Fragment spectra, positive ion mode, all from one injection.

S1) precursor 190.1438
59.0493:15 = C3H7O+; 70.0652:14 = C4H8N+
101.0600:46; 112.1123:15
114.0915:21 = C6H12NO+; 128.1070:309 = C7H14NO+
154.0861:22; 166.9431:46
172.1331:213 = C9H18NO2+; 190.1436:1000 = C9H20NO3+ precursor
Annotation: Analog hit: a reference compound | CC(O)CNCCCO | [M+H]+ | delta +56.0262 | +C3H4O. That gives C9H19NO3 ([M+H]+). The link is tentative. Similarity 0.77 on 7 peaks. RT 108 s.

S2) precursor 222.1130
58.0653:301 = C3H8N+; 59.0731:30
91.0544:69 = C7H7+; 118.0413:18
119.0493:307 = C8H7O+; 135.0440:73 = C8H7O2+
163.0388:97 = C9H7O3+; 178.1225:340 = C11H16NO+
204.0643:13; 222.1126:1000 = C12H16NO3+ precursor
Annotation: Ion formula C12H16NO3+; adduct and structure open. Estimated probability 1.00. RT 112 s.
Candidates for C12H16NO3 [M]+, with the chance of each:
  C[N+](C)(C)CC(=O)c1ccc(C(=O)O)cc1 (in silico): 9%
  C[N+](C)(C)C(C(=O)O)C(=O)c1ccccc1 (in silico): 7%
  not listed: 84%

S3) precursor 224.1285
58.0653:89 = C3H8N+; 60.0810:56 = C3H10N+
79.0543:60 = C6H7+; 91.0544:29 = C7H7+
93.0701:201 = C7H9+; 119.0493:35 = C8H7O+
121.0649:149 = C8H9O+; 165.0546:328 = C9H9O3+
206.0811:37; 224.1282:1000 = C12H18NO3+ precursor
Annotation: Ion formula C12H18NO3+; adduct and structure open. Estimated probability 1.00. RT 113 s.

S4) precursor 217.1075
55.0544:74 = C4H7+; 83.0492:131 = C5H7O+
89.0599:185 = C4H9O2+; 101.0601:135 = C5H9O2+
111.0443:673 = C6H7O2+; 129.0546:181 = C6H9O3+
155.0703:897 = C8H11O3+; 173.0808:1000 = C8H13O4+
199.0959:103 = C10H15O4+; 217.1072:962 = C10H17O5+ precursor
Annotation: Ion formula C10H17O5+; adduct and structure open. Estimated probability 0.95. RT 113 s.

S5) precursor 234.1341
101.0600:327 = C5H9O2+; 111.0444:240 = C6H7O2+
129.0548:72 = C6H9O3+; 155.0703:234 = C8H11O3+
156.1381:73 = C9H18NO+; 172.1333:96 = C9H18NO2+
173.0808:435 = C8H13O4+; 174.1488:241
199.0961:78 = C10H15O4+; 217.1073:1000 = C10H17O5+
Annotation: Ion formula C10H20NO5+; adduct and structure open. Estimated probability 1.00. RT 114 s.

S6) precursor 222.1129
58.0653:267 = C3H8N+; 59.0731:35
91.0545:75 = C7H7+; 118.0413:16
119.0493:300 = C8H7O+; 135.0440:81 = C8H7O2+
163.0389:99 = C9H7O3+; 178.1225:333 = C11H16NO+
204.0649:13; 222.1126:1000 = C12H16NO3+ precursor
Annotation: Ion formula C12H16NO3+; adduct and structure open. Estimated probability 1.00. RT 118 s.
Candidates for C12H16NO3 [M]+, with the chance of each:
  C[N+](C)(C)CC(=O)c1ccc(C(=O)O)cc1 (in silico): 9%
  C[N+](C)(C)C(C(=O)O)C(=O)c1ccccc1 (in silico): 7%
  not listed: 84%

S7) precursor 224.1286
58.0653:95 = C3H8N+; 60.0810:57 = C3H10N+
79.0543:59 = C6H7+; 91.0544:29 = C7H7+
93.0702:191 = C7H9+; 119.0493:33 = C8H7O+
121.0649:151 = C8H9O+; 165.0546:329 = C9H9O3+
206.0811:36; 224.1283:1000 = C12H18NO3+ precursor
Annotation: Ion formula C12H18NO3+; adduct and structure open. Estimated probability 1.00. RT 119 s.

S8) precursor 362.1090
235.0603:204 = C12H11O5+; 253.0711:181 = C12H13O6+
263.0554:330 = C13H11O6+; 281.0659:575 = C13H13O7+
291.0504:174 = C14H11O7+; 299.0762:246 = C13H15O8+
309.0611:626 = C14H13O8+; 309.0970:167
327.0714:1000 = C14H15O9+; 345.0814:310 = C14H17O10+
Annotation: Likely formula C14H16O10 ([M+NH4]+, ion C14H20NO10+). Estimated probability 0.99. RT 120 s.

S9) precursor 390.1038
263.0554:235 = C13H11O6+; 291.0504:373 = C14H11O7+
309.0611:603 = C14H13O8+; 319.0455:227 = C15H11O8+
327.0717:356 = C14H15O9+; 337.0559:706 = C15H13O9+
337.0926:236; 355.0659:1000 = C15H15O10+
355.1037:192; 373.0769:342 = C15H17O11+
Annotation: Likely formula C15H16O11 ([M+NH4]+, ion C15H20NO11+). Estimated probability 0.99. RT 120 s.

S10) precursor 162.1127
56.0497:21; 98.0967:1000 = C6H12N+
116.1071:579 = C6H14NO+; 126.0913:71 = C7H12NO+
134.1175:152 = C6H16NO2+; 144.1019:919 = C7H14NO2+
162.1124:72 = C7H16NO3+ precursor
Annotation: Ion formula C7H16NO3+; adduct and structure open. Likely class: Carboxylic acids and derivatives. Estimated probability 1.00. RT 121 s.

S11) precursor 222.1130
58.0654:281 = C3H8N+; 59.0732:32
91.0544:75 = C7H7+; 118.0413:19
119.0493:304 = C8H7O+; 135.0441:82 = C8H7O2+
163.0390:86 = C9H7O3+; 178.1226:341 = C11H16NO+
204.0649:18; 222.1127:1000 = C12H16NO3+ precursor
Annotation: Ion formula C12H16NO3+; adduct and structure open. Estimated probability 1.00. RT 123 s.
Candidates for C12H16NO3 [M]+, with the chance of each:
  C[N+](C)(C)CC(=O)c1ccc(C(=O)O)cc1 (in silico): 9%
  C[N+](C)(C)C(C(=O)O)C(=O)c1ccccc1 (in silico): 7%
  not listed: 84%

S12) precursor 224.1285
58.0654:96 = C3H8N+; 60.0810:52 = C3H10N+
79.0544:54 = C6H7+; 91.0544:34 = C7H7+
93.0702:182 = C7H9+; 119.0493:45 = C8H7O+
121.0649:134 = C8H9O+; 165.0547:315 = C9H9O3+
206.0811:23; 224.1283:1000 = C12H18NO3+ precursor
Annotation: Ion formula C12H18NO3+; adduct and structure open. Estimated probability 1.00. RT 124 s.

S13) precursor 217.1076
55.0544:68 = C4H7+; 83.0493:122 = C5H7O+
89.0599:190 = C4H9O2+; 101.0601:137 = C5H9O2+
111.0443:634 = C6H7O2+; 129.0547:162 = C6H9O3+
155.0703:900 = C8H11O3+; 173.0808:1000 = C8H13O4+
199.0964:112 = C10H15O4+; 217.1073:977 = C10H17O5+ precursor
Annotation: Ion formula C10H17O5+; adduct and structure open. Estimated probability 0.95. RT 124 s.

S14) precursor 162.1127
98.0967:1000 = C6H12N+; 116.1072:637 = C6H14NO+
126.0913:68 = C7H12NO+; 134.1175:161 = C6H16NO2+
144.1019:772 = C7H14NO2+; 162.1124:71 = C7H16NO3+ precursor
Annotation: Ion formula C7H16NO3+; adduct and structure open. Likely class: Carboxylic acids and derivatives. Estimated probability 1.00. RT 126 s.

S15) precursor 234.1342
98.0968:176 = C6H12N+; 99.0444:53 = C5H7O2+
101.0601:997 = C5H9O2+; 116.1072:80 = C6H14NO+
145.0496:492 = C6H9O4+; 156.1384:270 = C9H18NO+
174.1488:1000; 216.1598:62
217.1074:105 = C10H17O5+; 234.1335:222 = C10H20NO5+ precursor
Annotation: Ion formula C10H20NO5+; adduct and structure open. Estimated probability 0.99. RT 127 s.

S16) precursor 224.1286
58.0654:93 = C3H8N+; 60.0810:54 = C3H10N+
79.0543:56 = C6H7+; 93.0702:183 = C7H9+
121.0649:149 = C8H9O+; 141.9588:45
159.9691:56; 165.0546:330 = C9H9O3+
206.0812:53; 224.1282:1000 = C12H18NO3+ precursor
Annotation: Ion formula C12H18NO3+; adduct and structure open. Estimated probability 1.00. RT 130 s.

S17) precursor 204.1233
56.0497:26 = C3H6N+; 70.0652:35 = C4H8N+
98.0968:322 = C6H12N+; 101.0601:93 = C5H9O2+
116.1072:65 = C6H14NO+; 126.0915:28 = C7H12NO+
144.1020:26 = C7H14NO2+; 172.1331:68
186.1124:176 = C9H16NO3+; 204.1230:1000 = C9H18NO4+ precursor
Annotation: Ion formula C9H18NO4+; adduct and structure open. Estimated probability 1.00. RT 130 s.

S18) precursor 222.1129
58.0654:210 = C3H8N+; 91.0545:67 = C7H7+
119.0493:219 = C8H7O+; 135.0440:55 = C8H7O2+
163.0390:94 = C9H7O3+; 163.0754:27 = C10H11O2+
178.1226:245 = C11H16NO+; 204.0643:75
204.1004:40; 222.1125:1000 = C12H16NO3+ precursor
Annotation: Ion formula C12H16NO3+; adduct and structure open. Estimated probability 1.00. RT 132 s.
Candidates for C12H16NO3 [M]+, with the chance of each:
  C[N+](C)(C)CC(=O)c1ccc(C(=O)O)cc1 (in silico): 9%
  C[N+](C)(C)C(C(=O)O)C(=O)c1ccccc1 (in silico): 7%
  not listed: 84%

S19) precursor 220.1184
85.0650:685 = C5H9O+; 95.0495:737 = C6H7O+
96.0447:457 = C5H6NO+; 98.0969:225 = C6H12N+
99.0807:230 = C6H11O+; 100.0760:1000 = C5H10NO+
101.0602:817 = C5H9O2+; 127.0755:868 = C7H11O2+
128.0708:917 = C6H10NO2+; 188.1281:542
Annotation: Likely formula C9H17NO5 ([M+H]+, ion C9H18NO5+). Estimated probability 0.92. RT 132 s.

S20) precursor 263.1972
59.0492:29; 72.0444:127 = C3H6NO+
98.0967:104 = C6H12N+; 114.0916:31
116.1069:47 = C6H14NO+; 130.0863:937 = C6H12NO2+
156.1384:168 = C9H18NO+; 174.1488:1000 = C9H20NO2+
245.0924:64; 263.1968:455 = C12H27N2O4+ precursor
Annotation: Likely formula C12H26N2O4 ([M+H]+, ion C12H27N2O4+). Estimated probability 0.96. RT 132 s.

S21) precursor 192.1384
58.0653:154 = C3H8N+; 105.0701:112 = C8H9+
133.0647:538 = C9H9O+; 192.1379:1000 = C12H18NO+ precursor
Annotation: Ion formula C12H18NO+; adduct and structure open. Estimated probability 0.91. RT 133 s.
Candidates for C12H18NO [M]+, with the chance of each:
  (4-acetylphenyl)methyl-trimethylazanium, CC(=O)c1ccc(C[N+](C)(C)C)cc1: 30%
  not listed: 70%

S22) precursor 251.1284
59.0494:93 = C3H7O+; 98.9844:17
101.0601:293 = C5H9O2+; 122.0726:24
123.0806:329; 193.0855:29 = C11H13O3+
205.1222:23 = C13H17O2+; 233.0917:19
233.1175:19 = C14H17O3+; 251.1276:1000 = C14H19O4+ precursor
Annotation: Likely formula C14H18O4 ([M+H]+, ion C14H19O4+). Estimated probability 0.87. RT 133 s.

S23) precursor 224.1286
58.0654:88 = C3H8N+; 60.0810:50 = C3H10N+
79.0543:60 = C6H7+; 93.0702:193 = C7H9+
113.9639:59; 121.0649:144 = C8H9O+
141.9587:66; 159.9691:85
165.0546:324 = C9H9O3+; 224.1282:1000 = C12H18NO3+ precursor
Annotation: Ion formula C12H18NO3+; adduct and structure open. Estimated probability 1.00. RT 135 s.

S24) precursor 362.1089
235.0605:256 = C12H11O5+; 263.0553:344 = C13H11O6+
281.0659:566 = C13H13O7+; 291.0503:211 = C14H11O7+
299.0761:349 = C13H15O8+; 309.0609:667 = C14H13O8+
309.0971:234; 327.0714:1000 = C14H15O9+
327.1078:195; 345.0823:336 = C14H17O10+
Annotation: Likely formula C14H16O10 ([M+NH4]+, ion C14H20NO10+). Estimated probability 1.00. RT 135 s.

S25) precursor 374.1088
247.0598:254 = C13H11O5+; 265.0714:199 = C13H13O6+
275.0553:369 = C14H11O6+; 293.0661:485 = C14H13O7+
311.0771:296 = C14H15O8+; 321.0612:574 = C15H13O8+
321.0982:239; 339.0717:1000 = C15H15O9+
339.1089:263; 357.0825:411 = C15H17O10+
Annotation: Likely formula C15H16O10 ([M+NH4]+, ion C15H20NO10+). Estimated probability 0.98. RT 136 s.

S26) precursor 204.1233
70.0652:28 = C4H8N+; 98.0967:267 = C6H12N+
101.0600:75 = C5H9O2+; 116.1072:52 = C6H14NO+
126.0914:35 = C7H12NO+; 144.1019:24 = C7H14NO2+
169.1096:486; 172.1330:75
186.1123:138 = C9H16NO3+; 204.1229:1000 = C9H18NO4+ precursor
Annotation: Ion formula C9H18NO4+; adduct and structure open. Estimated probability 1.00. RT 136 s.

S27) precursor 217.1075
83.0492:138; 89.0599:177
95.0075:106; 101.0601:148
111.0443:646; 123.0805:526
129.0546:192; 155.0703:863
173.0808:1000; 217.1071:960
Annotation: Unassigned. RT 137 s.

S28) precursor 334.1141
207.0653:267 = C11H11O4+; 235.0604:308 = C12H11O5+
253.0707:599 = C12H13O6+; 263.0555:282 = C13H11O6+
271.0815:337 = C12H15O7+; 281.0661:647 = C13H13O7+
299.0405:250; 299.0767:1000 = C13H15O8+
299.1125:221; 317.0869:375 = C13H17O9+
Annotation: Likely formula C13H16O9 ([M+NH4]+, ion C13H20NO9+). Estimated probability 0.97. RT 137 s.

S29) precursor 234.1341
101.0601:304 = C5H9O2+; 111.0444:211 = C6H7O2+
145.0498:159 = C6H9O4+; 153.0547:208 = C8H9O3+
155.0702:233 = C8H11O3+; 173.0808:353 = C8H13O4+
174.1490:234; 199.0600:226
199.0962:143 = C10H15O4+; 217.1072:1000 = C10H17O5+
Annotation: Ion formula C10H20NO5+; adduct and structure open. Estimated probability 1.00. RT 138 s.

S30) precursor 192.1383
58.0653:138 = C3H8N+; 105.0701:91 = C8H9+
133.0647:504 = C9H9O+; 192.1380:1000 = C12H18NO+ precursor
Annotation: Ion formula C12H18NO+; adduct and structure open. Estimated probability 0.91. RT 139 s.
Candidates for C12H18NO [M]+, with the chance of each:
  (4-acetylphenyl)methyl-trimethylazanium, CC(=O)c1ccc(C[N+](C)(C)C)cc1: 30%
  not listed: 70%

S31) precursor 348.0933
249.0396:288 = C12H9O6+; 267.0504:644 = C12H11O7+
267.0864:358; 285.0607:409 = C12H13O8+
295.0452:623 = C13H11O8+; 295.0816:583
313.0557:1000 = C13H13O9+; 313.0923:718
331.0660:357 = C13H15O10+; 331.1029:266
Annotation: Likely formula C13H14O10 ([M+NH4]+, ion C13H18NO10+). Estimated probability 0.98. RT 139 s.

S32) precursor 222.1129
58.0654:154 = C3H8N+; 60.0810:35 = C3H10N+
91.0544:51 = C7H7+; 119.0493:141 = C8H7O+
135.0439:48 = C8H7O2+; 163.0389:161 = C9H7O3+
178.1225:161 = C11H16NO+; 204.0648:52
204.1008:34 = C12H14NO2+; 222.1125:1000 = C12H16NO3+ precursor
Annotation: Ion formula C12H16NO3+; adduct and structure open. Estimated probability 0.99. RT 139 s.

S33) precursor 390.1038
263.0550:263 = C13H11O6+; 291.0504:432 = C14H11O7+
309.0608:600 = C14H13O8+; 319.0453:255 = C15H11O8+
327.0718:356 = C14H15O9+; 337.0557:757 = C15H13O9+
337.0929:455; 355.0660:1000 = C15H15O10+
355.1036:375; 373.0729:295
Annotation: Likely formula C15H16O11 ([M+NH4]+, ion C15H20NO11+). Estimated probability 1.00. RT 140 s.

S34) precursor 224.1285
58.0654:61 = C3H8N+; 93.0702:123 = C7H9+
121.0649:111 = C8H9O+; 159.9691:44
160.1121:45 = C11H14N+; 165.0546:208 = C9H9O3+
188.1068:166 = C12H14NO+; 206.0808:41
206.1175:216 = C12H16NO2+; 224.1282:1000 = C12H18NO3+ precursor
Annotation: Ion formula C12H18NO3+; adduct and structure open. Estimated probability 0.99. RT 141 s.

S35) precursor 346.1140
219.0654:233 = C12H11O4+; 247.0600:291 = C13H11O5+
265.0710:489 = C13H13O6+; 283.0816:280 = C13H15O7+
293.0660:583 = C14H13O7+; 293.1022:250
311.0402:294; 311.0767:1000 = C14H15O8+
311.1128:241; 329.0876:449 = C14H17O9+
Annotation: Likely formula C14H16O9 ([M+NH4]+, ion C14H20NO9+). Estimated probability 0.97. RT 141 s.

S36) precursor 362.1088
235.0602:287 = C12H11O5+; 263.0553:374 = C13H11O6+
281.0662:585 = C13H13O7+; 291.0503:203 = C14H11O7+
299.0764:344 = C13H15O8+; 309.0610:721 = C14H13O8+
309.0974:321; 327.0716:1000 = C14H15O9+
327.1083:279; 345.0821:341 = C14H17O10+
Annotation: Likely formula C14H16O10 ([M+NH4]+, ion C14H20NO10+). Estimated probability 1.00. RT 142 s.

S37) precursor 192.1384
58.0653:127 = C3H8N+; 105.0701:94 = C8H9+
133.0647:497 = C9H9O+; 192.1380:1000 = C12H18NO+ precursor
Annotation: Ion formula C12H18NO+; adduct and structure open. Estimated probability 0.91. RT 144 s.
Candidates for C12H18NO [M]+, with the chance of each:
  (4-acetylphenyl)methyl-trimethylazanium, CC(=O)c1ccc(C[N+](C)(C)C)cc1: 30%
  not listed: 70%

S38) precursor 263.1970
59.0493:20; 72.0443:61 = C3H6NO+
98.0967:106 = C6H12N+; 114.0915:35
116.1071:39; 130.0862:509 = C6H12NO2+
156.1383:249 = C9H18NO+; 174.1487:1000 = C9H20NO2+
263.1965:402 = C12H27N2O4+ precursor
Annotation: Likely formula C12H26N2O4 ([M+H]+, ion C12H27N2O4+). Estimated probability 0.98. RT 144 s.

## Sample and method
Study organism: Cyanobacteria
Instrument: Q Exactive
Study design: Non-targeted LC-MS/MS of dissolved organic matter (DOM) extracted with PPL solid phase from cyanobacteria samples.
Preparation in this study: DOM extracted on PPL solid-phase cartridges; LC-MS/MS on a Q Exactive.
Material: dissolved organic matter PPL extract
Extract: PPL solid phase extraction
Data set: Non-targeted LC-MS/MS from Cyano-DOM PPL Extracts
